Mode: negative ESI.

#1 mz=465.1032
57.034/6 "C3H5O-"
83.014/6 "C4H3O2-"
125.024/100 "C6H5O3-"
149.024/15 "C8H5O3-"
151.003/33
153.019/29 "C7H5O4-"
175.004/7
175.039/10 "C10H7O3-"
177.019/19 "C9H5O4-"
178.998/21
181.014/15 "C8H5O5-"
217.050/6 "C12H9O4-"
275.056/27 "C14H11O6- loss of C7H10O6"
285.040/54 "C15H9O6- loss of C6H12O6"
299.056/9 "C16H11O6- loss of C5H10O6"
303.051/82 "C15H11O7- loss of C6H10O5"
341.050/6 "C14H13O10- loss of C7H8O2"
343.066/9 "C14H15O10- loss of C7H6O2"
Result: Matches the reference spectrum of Taxifolin 7-glucoside. Formula C21H22O12, ion [M-H]-, structure O=C1c2c(O)cc(OC3OC(CO)C(O)C(O)C3O)cc2OC(c2ccc(O)c(O)c2)C1O. Regioisomers cannot be ruled out by MS2. Belongs to Phenylpropanoids and polyketides / Flavonoids.

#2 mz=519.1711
59.014/39 "C2H3O2-"
71.014/29 "C3H3O2-"
73.029/24 "C3H5O2-"
83.014/6 "C4H3O2-"
85.029/7 "C4H5O2-"
89.024/13 "C3H5O3-"
95.014/3
101.024/22 "C4H5O3-"
113.024/14 "C5H5O3-"
119.035/6 "C4H7O4-"
135.045/53 "C8H7O2-"
152.048/3
153.056/6 "C8H9O3-"
297.097/25 "C14H17O7-"
315.108/41 "C14H19O8-"
357.119/100 "C16H21O9- loss of C6H10O5"
358.122/4
519.172/5 "C22H31O14- (precursor)"
Result: Ion formula C22H31O14-; adduct and structure open. Likely class: Organooxygen compounds.

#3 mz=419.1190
59.014/16 "C2H3O2-"
71.014/4 "C3H3O2-"
85.030/7 "C4H5O2-"
113.025/7
125.025/7 "C6H5O3-"
135.045/30 "C8H7O2-"
139.003/8
153.019/100 "C7H5O4-"
154.026/9
161.045/5 "C6H9O5-"
167.035/7 "C8H7O4-"
168.043/60 "C8H8O4-•"
169.051/53 "C8H9O4-"
198.994/5
248.247/4
248.275/5
373.113/19 "C16H21O10- loss of CH2O2"
377.658/5
Result: Ion formula C17H23O12-; adduct and structure open. Likely class: Organooxygen compounds.

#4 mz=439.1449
59.014/31 "C2H3O2-"
71.014/13 "C3H3O2-"
75.009/9 "C2H3O3-"
85.029/14 "C4H5O2-"
96.960/14
99.008/6 "C4H3O3-"
109.066/5 "C7H9O-"
111.045/7 "C6H7O2-"
113.024/17 "C5H5O3-"
127.076/27 "C7H11O2-"
129.055/31 "C6H9O3-"
165.055/7 "C9H9O3-"
191.056/7 "C7H11O6-"
241.002/8
249.061/11 "C9H13O8- loss of C8H14O5"
267.071/9 "C9H15O9- loss of C8H12O4"
379.124/5 "C15H23O11- loss of C2H4O2"
439.145/100 "C17H27O13- (precursor)"
Result: Ion formula C17H27O13-; adduct and structure open.

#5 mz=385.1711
55.019/4 "C3H3O-"
57.034/15 "C3H5O-"
59.014/15 "C2H3O2-"
69.035/4 "C4H5O-"
71.014/8 "C3H3O2-"
80.965/5
85.029/100 "C4H5O2-"
93.034/6 "C6H5O-"
116.929/5
129.019/9 "C5H5O4-"
134.037/4
147.029/8 "C5H7O5-"
151.040/4 "C8H7O3-"
191.019/26 "C6H7O7- loss of C9H22O4"
191.056/21 "C7H11O6- loss of C8H18O5"
193.051/4 "C10H9O4- loss of C5H20O7"
209.030/7 "C6H9O8- loss of C9H20O3"
223.060/7
Result: Precursor ion composition C15H29O11-; no structure assigned.
